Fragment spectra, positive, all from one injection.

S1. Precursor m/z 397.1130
strong (>30%): 265.070 [C12H10N4NaO2+] 397.113 [C17H18N4NaO6+ (precursor)]
medium (5-30%): 70.066 [C4H8N+] 86.097 [C5H12N+] 91.887 116.071 [C5H10NO2+] 155.032 [C5H8NaO4+] 279.087 307.082 333.076
weak (<5%): 72.081 [C4H10N+] 240.763 262.212 318.662 337.091 [C15H14N4NaO4+ loss of C2H4O2] 370.410
Ion C17H18N4NaO6+, likely [M+Na]+ of C17H18N4O6; structure open. Class: Pteridines and derivatives. This ion alone may not settle the call. Retention 4.6 min.

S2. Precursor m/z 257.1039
strong (>30%): 186.103 [C11H12N3+ loss of C2HNO2] 257.104 [C13H13N4O2+ (precursor)]
medium (5-30%): 214.098 [C12H12N3O+ loss of HNCO]
weak (<5%): 167.085 168.089 193.058 226.745
The ion is C13H13N4O2+. Class: Pteridines and derivatives. Retention 5.3 min.

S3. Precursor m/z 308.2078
strong (>30%): 113.060 [C6H9O2+]
medium (5-30%): 70.065 220.907 251.204 263.151 308.208 [C14H30NO6+ (precursor)]
The ion is C14H30NO6+. Retention 5.4 min.

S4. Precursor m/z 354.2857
strong (>30%): 103.076 [C5H11O2+]
medium (5-30%): 59.050 [C3H7O+] 87.044 [C4H7O2+] 249.044 252.031 267.055
weak (<5%): 308.902
Ion C17H40NO6+, likely [M+NH4]+ of C17H36O6; structure open. Class: Organooxygen compounds. Retention 10.4 min.
Possible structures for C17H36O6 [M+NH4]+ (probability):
  CCCCOCCOCCOCOCCOCCOCCCC: 0.42
  something else: 0.58

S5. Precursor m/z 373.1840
strong (>30%): 195.084 [C11H15OS+] 373.184 [C22H29O3S+ (precursor)]
medium (5-30%): 90.977 139.021 [C7H7OS+] 149.096 [C10H13O+] 153.037 [C8H9OS+] 161.096 [C11H13O+] 162.104 177.091 [C11H13O2+] 178.099 179.107 [C11H15O2+] 193.068 [C11H13OS+]
weak (<5%): 57.071 [C4H9+] 87.027 [C4H7S+] 191.053 [C11H11OS+] 196.092 209.063 [C11H13O2S+]
The ion is best explained as C22H29O3S+. Retention 11.6 min.

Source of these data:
MS platform: Q Exactive
Study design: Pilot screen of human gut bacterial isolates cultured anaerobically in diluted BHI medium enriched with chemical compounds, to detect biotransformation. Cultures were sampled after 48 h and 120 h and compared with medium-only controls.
Sample: method: C18 reverse phase, positive mode, Q Exactive; medium: diluted BHI (5x) with added chemical compounds; setting: anaerobic culture; time: 120 h; run type: medium control; extract: methanol-water (1:1)
Dataset: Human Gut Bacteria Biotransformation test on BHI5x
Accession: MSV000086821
